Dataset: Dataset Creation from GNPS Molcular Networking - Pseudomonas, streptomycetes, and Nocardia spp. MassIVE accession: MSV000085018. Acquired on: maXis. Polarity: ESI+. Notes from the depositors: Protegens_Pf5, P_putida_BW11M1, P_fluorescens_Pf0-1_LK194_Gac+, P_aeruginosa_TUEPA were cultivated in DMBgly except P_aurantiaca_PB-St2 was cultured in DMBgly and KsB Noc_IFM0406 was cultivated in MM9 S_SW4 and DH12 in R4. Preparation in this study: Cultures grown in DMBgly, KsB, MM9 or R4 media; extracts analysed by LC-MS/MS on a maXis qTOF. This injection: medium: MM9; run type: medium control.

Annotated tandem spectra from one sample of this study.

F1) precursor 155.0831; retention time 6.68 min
pk 56.9642 10
pk 63.0009 9
pk 68.9818 14
pk 69.9821 11
pk 70.0653 100 "C4H8N+"
pk 70.9792 16
pk 72.9860 44
pk 78.9969 17
pk 82.0128 9
pk 82.0653 54 "C5H8N+"
pk 83.0705 12
pk 84.0122 9
pk 84.0797 14
pk 85.0395 16 "C3H5N2O+"
pk 86.9923 9
pk 88.9816 13
pk 94.0282 10 "C5H4NO+"
pk 98.0602 9 "C5H8NO+"
pk 99.0916 10 "C5H11N2+"
pk 100.9919 9
pk 106.9917 37
pk 110.0703 17
pk 115.0867 11
pk 127.0862 33 "C6H11N2O+"
pk 130.0167 9
pk 130.0657 9
pk 153.1403 9
pk 155.0837 24
-> Composition C7H11N2O2+; not identified further. Class: Carboxylic acids and derivatives.
Candidates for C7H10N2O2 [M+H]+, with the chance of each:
Cyclo-prolylglycine, O=C1NCC(=O)N2CCCC12 0.26
6,7,8,8a-tetrahydro-4H-pyrrolo[1,2-a]pyrazine-1,3-dione, O=C1CN2CCCC2C(=O)N1 0.03
not listed 0.71

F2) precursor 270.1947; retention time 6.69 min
pk 83.0594 2
pk 84.0797 3
pk 86.0962 4 "C5H12N+"
pk 98.0605 4
pk 109.1014 3
pk 110.0719 24 "C5H8N3+"
pk 111.0744 2
pk 136.0621 12 "C5H6N5+"
pk 178.1349 2
pk 183.1497 27 "C10H19N2O+"
pk 184.1506 4
pk 189.0145 6
pk 198.1125 3
pk 211.1447 100 "C11H19N2O2+"
pk 212.1472 14
pk 213.1506 3
pk 223.1554 3
pk 225.1710 2
pk 247.0659 2
pk 253.1650 6
pk 270.1919 12 "C12H24N5O2+ (precursor)"
-> Likely formula C12H23N5O2 ([M+H]+, ion C12H24N5O2+).
Candidates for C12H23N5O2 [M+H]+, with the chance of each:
cyclo(L-Leu-Arg), CC(C)CC1NC(=O)C(CCCNC(=N)N)NC1=O 0.19
CCC(C)C1NC(=O)C(CCCNC(=N)N)NC1=O (in silico) 0.08
not listed 0.73

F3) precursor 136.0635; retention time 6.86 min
pk 60.9874 3
pk 65.0393 3
pk 69.0445 8 "C3H5N2+"
pk 70.0648 9
pk 74.9290 3
pk 80.0493 3
pk 81.0437 4
pk 82.0539 4
pk 84.0439 5
pk 86.0957 7
pk 88.1019 5
pk 91.0541 18
pk 93.0453 5
pk 93.0703 4
pk 94.0398 18 "C4H4N3+"
pk 96.0683 5
pk 96.9970 3
pk 101.9396 3
pk 106.9920 3
pk 108.0522 3
pk 109.0504 12 "C4H5N4+"
pk 110.0622 3
pk 110.0716 10
pk 116.9299 4
pk 119.0359 76 "C5H3N4+"
pk 120.0403 9
pk 121.0401 3
pk 136.0621 100 "C5H6N5+ (precursor)"
-> Composition C5H6N5+; not identified further.

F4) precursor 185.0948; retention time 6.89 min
pk 60.0442 12 "C2H6NO+"
pk 70.0650 100 "C4H8N+"
pk 71.0685 6
pk 72.0806 17 "C4H10N+"
pk 84.9591 4
pk 86.0953 3
pk 87.0545 2
pk 89.9405 2
pk 96.0803 2
pk 97.9693 6
pk 110.0724 2
pk 113.9632 6
pk 114.0907 3
pk 118.9427 7
pk 139.0868 4
pk 157.0972 4
pk 159.1131 4
pk 185.0919 10 "C8H13N2O3+ (precursor)"
-> Composition C8H13N2O3+; not identified further.
Candidates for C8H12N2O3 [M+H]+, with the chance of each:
O=C1NC(CO)C(=O)N2CCCC12 0.47
not listed 0.53

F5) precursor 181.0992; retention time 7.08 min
pk 55.0189 13
pk 68.0491 15 "C4H6N+"
pk 70.0654 48 "C4H8N+"
pk 80.9928 22
pk 84.0442 29 "C4H6NO+"
pk 91.0546 100 "C7H7+"
pk 92.0567 19
pk 92.9921 18
pk 94.0653 49 "C6H8N+"
pk 95.0491 17 "C6H7O+"
pk 97.0291 15 "C5H5O2+"
pk 97.9690 36
pk 109.0754 12 "C6H9N2+"
pk 113.0082 24
pk 113.9651 15
pk 119.0490 96 "C8H7O+"
pk 121.0650 20 "C8H9O+"
pk 123.0037 15
pk 123.0445 16 "C7H7O2+"
pk 125.0708 38 "C6H9N2O+"
pk 136.0759 35 "C8H10NO+"
pk 149.0305 11
pk 151.0178 15
pk 153.0129 19
pk 153.1044 15
pk 178.0772 13
pk 179.0858 14
pk 181.0977 78 "C9H13N2O2+ (precursor)"
-> Composition C9H13N2O2+; not identified further.
